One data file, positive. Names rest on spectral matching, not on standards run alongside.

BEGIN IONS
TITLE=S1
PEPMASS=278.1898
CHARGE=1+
58.0656 43 C3H8N+
84.0808 105 C5H10N+
91.0542 435 C7H7+
92.0575 39
105.0699 341 C8H9+
106.0732 36
117.0699 333 C9H9+
118.0732 36
129.0699 34 C10H9+
155.0855 100 C12H11+
178.0778 32
179.0855 37 C14H11+
191.0856 155 C15H11+
192.0893 39
193.1014 18 C15H13+
204.0933 22
205.1012 73 C16H13+
218.1089 70 C17H14+•
219.1125 20
233.1323 448 C18H17+
234.1356 118
278.1897 999 precursor
END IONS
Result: Ion formula C20H24N+; adduct and structure open. Confidence 1.00. tR 3.8 min.

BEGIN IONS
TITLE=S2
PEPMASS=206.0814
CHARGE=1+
73.0657 160
84.9603 35
118.0652 929 C8H8N+
119.0702 79
130.0653 728 C9H8N+ indolylmethyl (quinolinium)
131.0707 33
132.0812 159 C9H10N+
144.0811 163 C10H10N+
146.0602 643 C9H8NO+
147.0654 80
147.0822 41
149.0620 81
160.0756 999 C10H10NO+
161.0795 136
170.0600 369 C11H8NO+
184.9696 159
188.0708 955 C11H10NO2+
189.0753 130
206.0814 528 precursor
END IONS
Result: Neutral formula C11H11NO3 ([M+H]+); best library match Indolelactic acid, SMILES O=C(O)C(O)Cc1c[nH]c2ccccc12. Belongs to Organoheterocyclic compounds / Indoles and derivatives. tR 2.5 min.

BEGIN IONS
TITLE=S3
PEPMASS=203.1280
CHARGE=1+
55.0550 93 C4H7+
60.0451 72
67.0551 91 C5H7+
69.0341 77 C4H5O+
83.0863 288 C6H11+
84.9606 342
87.0450 354 C4H7O2+
93.0702 62 C7H9+
97.1012 999 C7H13+
107.0866 371 C8H11+
112.1133 481
113.9637 528
125.0960 884 C8H13O+
126.1010 87
129.1388 605
131.9760 306
135.0824 91
138.0562 120
139.9834 122
153.0929 93
162.0086 113
203.1298 228 precursor
END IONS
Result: Ion formula C10H19O4+; adduct and structure open. Confidence 0.93. tR 3.6 min.
Structure candidates for C10H18O4 [M+H]+, most likely first: COC(=O)CCCCCCCC(=O)O 20%; none of these 80%

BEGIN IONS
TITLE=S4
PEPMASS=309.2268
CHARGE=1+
57.0343 65 C3H5O+
59.0496 999 C3H7O+
60.0534 42
117.0911 211 C6H13O2+
END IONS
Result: Ion C15H33O6+, likely [M+H]+ of C15H32O6; structure open. Class: Organooxygen compounds. Confidence 1.00. tR 2.9 min.
Structure candidates for C15H32O6 [M+H]+, most likely first: PPG (5), CC(O)COC(C)COC(C)COC(C)COC(C)CO 28%; CC(O)COCC(C)OC(C)COCC(C)OC(C)CO 8%; CC(O)COC(C)COCC(C)OCC(C)OCC(C)O 4%; OCCCOCCCOCCCOCCCOCCCO 3%; none of these 57%

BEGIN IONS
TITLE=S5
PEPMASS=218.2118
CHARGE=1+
57.0706 21 C4H9+
70.0655 39
71.0863 11 C5H11+
88.0759 75
97.1022 35 C7H13+
102.0924 24
106.0864 72
125.0964 43
143.1083 9
154.9423 16
172.9531 73
173.0841 5
177.0931 10
190.9654 35
194.9463 21
200.2011 73 C12H26NO+
202.0881 6
203.1107 37
203.1455 11
205.9727 6
218.2115 999 precursor
END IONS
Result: Ion formula C12H28NO2+; adduct and structure open. Class: Fatty Acyls. Confidence 1.00. tR 2.9 min.

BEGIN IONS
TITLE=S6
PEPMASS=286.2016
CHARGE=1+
60.0816 60 C3H10N+
85.0285 999 C4H5O2+
86.0326 43
86.0972 58 C5H12N+
114.0927 38
125.0961 147 C8H13O+
143.1083 53
146.1179 75 C7H16NO2+
227.1283 173 C12H19O4+
286.2006 331 precursor
END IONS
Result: Ion formula C15H28NO4+; adduct and structure open. Class: Fatty Acyls. Confidence 1.00. tR 3.2 min.

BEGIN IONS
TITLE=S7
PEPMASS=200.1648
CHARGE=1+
67.0546 365 C5H7+
69.0702 157 C5H9+
71.0494 240 C4H7O+
74.0966 301
81.0700 999 C6H9+
83.0865 112 C6H11+
85.0649 477 C5H9O+
95.0855 786 C7H11+
100.0767 127
105.0711 124 C8H9+
114.0562 127
119.0870 126
121.1028 132
123.1182 118
128.9524 266
131.9744 232
146.9634 221
147.1169 515 C11H15+
149.9867 127
165.1277 291 C11H17O+
176.9833 133
183.1380 211 C11H19O2+
END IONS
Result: Ion formula C11H22NO2+; adduct and structure open. Confidence 0.96. tR 3.3 min.

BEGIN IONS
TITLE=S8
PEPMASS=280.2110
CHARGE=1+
57.0707 39
62.0634 36
72.0816 81
86.0965 362
101.0599 999 C5H9O2+
113.0612 332
121.1020 69 C9H13+
123.0813 75 C8H11O+
137.0473 47
149.0251 94
245.1419 56
254.0891 51
END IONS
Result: Ion formula C13H30NO5+; adduct and structure open. Confidence 0.98. tR 2.7 min.

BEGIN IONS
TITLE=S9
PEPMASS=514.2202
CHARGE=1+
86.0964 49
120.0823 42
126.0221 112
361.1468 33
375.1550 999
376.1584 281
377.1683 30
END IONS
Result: Not annotated. tR 3.3 min.

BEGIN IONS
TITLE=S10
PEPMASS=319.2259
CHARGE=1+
67.0551 186 C5H7+
81.0701 212 C6H9+
87.0442 345 C4H7O2+
115.0392 223 C5H7O3+
117.0712 182 C9H9+
129.0715 205
131.0858 390 C10H11+
133.1029 192
145.1015 238 C11H13+
157.1011 328 C12H13+
171.1167 296 C13H15+
185.0990 258
185.1332 235 C14H17+
199.1115 255
239.1830 192
241.1952 228 C18H25+
257.1891 239 C18H25O+
275.2004 513 C18H27O2+
283.2061 365 C20H27O+
301.2155 999 C20H29O2+
302.2181 253
319.2258 331 precursor
END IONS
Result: Ion formula C20H31O3+; adduct and structure open. Confidence 1.00. tR 3.9 min.

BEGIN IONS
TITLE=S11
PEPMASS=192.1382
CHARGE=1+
72.0453 32
100.0757 68 C5H10NO+
119.0493 999 C8H7O+
120.0526 113
133.0665 37
135.0444 90
192.1385 698 precursor
END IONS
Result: Ion formula C12H18NO+; adduct and structure open. Class: Benzene and substituted derivatives. Confidence 1.00. tR 3.9 min.

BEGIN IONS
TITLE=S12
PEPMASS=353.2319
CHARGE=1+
55.0551 299 C4H7+
71.0865 235 C5H11+
83.0500 243 C5H7O+
91.0551 243 C7H7+
93.0710 277 C7H9+
99.0814 220 C6H11O+
101.0597 999 C5H9O2+
105.0706 103 C8H9+
111.0442 958 C6H7O2+
119.0869 269
121.0658 189 C8H9O+
129.0549 736 C6H9O3+
147.0674 274
157.1026 204
181.0866 396 C10H13O3+
185.0984 216
189.1667 272
295.1548 110 C16H23O5+
299.2028 117 C20H27O2+
308.9012 145
317.2162 289
318.2191 105
END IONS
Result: Ion formula C20H33O5+; adduct and structure open. Confidence 1.00. tR 3.4 min.

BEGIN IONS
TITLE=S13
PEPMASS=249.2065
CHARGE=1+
57.0704 153 C4H9+
59.0496 999 C3H7O+
60.0534 34
115.1120 52 C7H15O+
END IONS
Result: Ion C13H29O4+, likely [M+H]+ of C13H28O4; structure open. Class: Organooxygen compounds. Confidence 0.99. tR 4.1 min.
Structure candidates for C13H28O4 [M+H]+, most likely first: Tri(propylene glycol) butyl ether, CCCCOCC(C)OCC(C)OCC(C)O 11%; 2-[2-(2-butoxypropoxy)propoxy]propan-1-ol, CCCCOC(C)COC(C)COC(C)CO 4%; 3-[3-(3-butoxypropoxy)propoxy]propan-1-ol, CCCCOCCCOCCCOCCCO 3%; none of these 82%

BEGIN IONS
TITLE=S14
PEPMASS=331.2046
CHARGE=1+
81.0707 50 C6H9+
93.0708 35
95.0864 63 C7H11+
97.0117 89 C5H5S+
107.0869 42 C8H11+
137.0440 57
146.1198 32
173.1349 43 C10H21S+
191.1463 42 C10H23OS+
210.1853 999 C13H24NO+
211.1886 146
225.1345 51
251.1460 121 C15H23OS+
268.1722 276 C15H26NOS+
269.1288 59
269.1758 57
271.1124 36
285.1990 53 C15H29N2OS+
286.1876 143
314.1773 206 C16H28NO3S+
315.1856 39
331.2045 574 precursor
END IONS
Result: Ion formula C16H31N2O3S+; adduct and structure open. Class: Carboxylic acids and derivatives. Confidence 0.96. tR 3.2 min.

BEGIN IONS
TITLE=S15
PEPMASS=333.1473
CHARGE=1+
86.0060 163 C3H4NS+
93.0709 57 C7H9+
97.0106 133 C5H5S+
97.0657 68 C6H9O+
109.1012 136 C8H13+
116.0167 141 C4H6NOS+
119.0859 116 C9H11+
137.0962 307 C9H13O+
154.1228 135 C9H16NO+
162.0239 81 C8H6N2S+•
169.0682 188 C9H13OS+
172.1329 157 C9H18NO2+
184.1334 126 C10H18NO2+
195.0838 135 C11H15OS+
212.1104 562 C11H18NOS+
213.1135 105
230.1228 281 C11H20NO2S+
230.1420 350 C14H18N2O+•
240.1052 198 C12H18NO2S+
298.1150 170
315.1407 73
333.1474 999 precursor
END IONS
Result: Ion C14H25N2O5S+, likely [M+H]+ of C14H24N2O5S; structure open. Class: Carboxylic acids and derivatives. Confidence 0.91. tR 2.6 min.
Structure candidates for C14H24N2O5S [M+H]+, most likely first: O=C(O)CCCCCCCC1NC(C(=O)NCC(=O)O)CS1 (in silico) 17%; none of these 83%

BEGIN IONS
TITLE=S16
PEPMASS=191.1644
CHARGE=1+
57.0704 224 C4H9+
59.0496 999 C3H7O+
101.0607 31
105.0707 51
105.9642 135
107.9608 96
116.9673 137
133.0665 149
139.9825 184
167.9772 262
END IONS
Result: Ion C10H23O3+, likely [M+H]+ of C10H22O3; structure open. Class: Organooxygen compounds. Confidence 0.97. tR 3.5 min.
Structure candidates for C10H22O3 [M+H]+, most likely first: 1-(1-butoxypropan-2-yloxy)propan-2-ol, CCCCOCC(C)OCC(C)O 21%; 3-(3-butoxypropoxy)propan-1-ol, CCCCOCCCOCCCO (in silico) 5%; 2-(2-butoxypropoxy)propan-1-ol, CCCCOC(C)COC(C)CO 4%; none of these 70%

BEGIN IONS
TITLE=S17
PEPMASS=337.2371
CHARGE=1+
67.0546 253 C5H7+
79.0544 155 C6H7+
81.0700 248 C6H9+
87.0441 420 C4H7O2+
93.0700 176 C7H9+
95.0855 158 C7H11+
115.0391 265 C5H7O3+
117.0713 163
119.0856 189 C9H11+
121.1012 175 C9H13+
131.0858 265 C10H11+
133.1015 165 C10H13+
143.0856 166 C11H11+
145.1014 220 C11H13+
157.1014 170 C12H13+
171.1172 217 C13H15+
265.2200 199
275.2003 170 C18H27O2+
283.2048 316 C20H27O+
301.2155 999 C20H29O2+
302.2190 240
319.2267 305 C20H31O3+
END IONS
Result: Ion formula C20H33O4+; adduct and structure open. Confidence 1.00. tR 3.9 min.
Structure candidates, most likely first: dinoprost, CCCCCC(O)C=CC1C(O)CC(O)C1CC=CCCCC(=O)O as [M+H-H2O]+ 30%; PGB1, CCCCCC(O)C=CC1=C(CCCCCCC(=O)O)C(=O)CC1 as [M+H]+ 26%; Prostaglandin F2-alpha 1,11-lactone, CCCCCC(O)C=CC1C2CC(O)C1CC=CCCCC(=O)O2 as [M+H]+ 4%; none of these 40%

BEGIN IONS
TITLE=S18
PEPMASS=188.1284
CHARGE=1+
55.0547 68 C4H7+
57.0707 35
67.0550 50 C5H7+
69.0705 33
76.0395 627 C2H6NO2+
83.0857 98 C6H11+
85.1014 82 C6H13+
88.0216 69
95.0855 999 C7H11+
96.0889 94
97.1012 277 C7H13+
107.0854 75 C8H11+
113.0960 82 C7H13O+
125.0963 232 C8H13O+
143.0872 49
END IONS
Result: Ion C9H18NO3+, likely [M+H]+ of C9H17NO3; structure open. Class: Carboxylic acids and derivatives. Confidence 0.97. tR 2.8 min.
Structure candidates for C9H17NO3 [M+H]+, most likely first: N-Heptanoylglycine, CCCCCCC(=O)NCC(=O)O 46%; 4-methylhexanoylglycine, CCC(C)CCC(=O)NCC(=O)O 14%; CC(C)CCCC(=O)NCC(=O)O (in silico) 4%; none of these 36%

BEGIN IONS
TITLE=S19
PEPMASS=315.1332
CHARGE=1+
210.0916 215 C14H12NO+
211.0961 58
212.0980 53
213.1028 50 C13H13N2O+
224.1070 105 C15H14NO+
227.0967 56
227.1178 999 C14H15N2O+
228.1209 172
241.1376 67
252.1014 72 C16H14NO2+
253.1328 148 C16H17N2O+
254.1093 50
255.1124 548 C15H15N2O2+
256.1163 112
269.1277 504 C16H17N2O2+
270.1153 103
270.1391 104
272.1150 173 C15H16N2O3+•
287.1382 423 C16H19N2O3+
288.1412 110
297.1224 362 C17H17N2O3+
298.1249 97
END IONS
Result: Ion C17H19N2O4+, likely [M+H]+ of C17H18N2O4; structure open. Class: Tetrapyrroles and derivatives. Confidence 0.96. tR 3.2 min.
Structure candidates for C17H18N2O4 [M+H]+, most likely first: C=CC1=C(C)C(=O)NC1=Cc1[nH]c(C=O)c(CCC(=O)O)c1C 18%; C=CC1=C(C)C(=Cc2[nH]c(C=O)c(CCC(=O)O)c2C)NC1=O 9%; none of these 73%

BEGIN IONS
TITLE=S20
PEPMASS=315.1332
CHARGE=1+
85.0286 149 C4H5O2+
210.0915 241 C14H12NO+
211.0995 62
212.0977 57
212.2042 163
224.1073 96 C15H14NO+
227.1178 999 C14H15N2O+
228.1214 203
241.1369 55
252.1057 95
253.1325 167 C16H17N2O+
255.1127 662 C15H15N2O2+
256.1159 129
269.1280 537 C16H17N2O2+
270.1148 74
270.1376 138 C16H18N2O2+•
272.1154 194 C15H16N2O3+•
287.1385 454 C16H19N2O3+
288.1425 135
297.1225 448 C17H17N2O3+
298.1312 92
315.1339 138 precursor
END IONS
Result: Ion C17H19N2O4+, likely [M+H]+ of C17H18N2O4; structure open. Confidence 0.96. tR 3.7 min.
Structure candidates for C17H18N2O4 [M+H]+, most likely first: C=CC1=C(C)C(=O)NC1=Cc1[nH]c(C=O)c(CCC(=O)O)c1C 18%; C=CC1=C(C)C(=Cc2[nH]c(C=O)c(CCC(=O)O)c2C)NC1=O 9%; none of these 73%

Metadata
Organism or sample type: Mus musculus
Instrument: Q-Exactive
Study design: Mesenteric lymph node metabolites from male LDLR knockout mice on a high-fat diet, exposed either to room air or to IHH in a chamber for 4, 6 or 8 weeks. The design compares exposed mice with air controls.
Preparation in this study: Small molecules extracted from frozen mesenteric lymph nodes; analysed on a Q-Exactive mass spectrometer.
Run details: treatment: IHH exposure in chamber; genotype: LDLR knockout; medium: high-fat diet; latitude and longitude as deposited: 32.84 N, 117.26 W; time: 6 weeks; material: mesenteric lymph node
Dataset: Mouse Mesenteric Lymph Node Metabolites
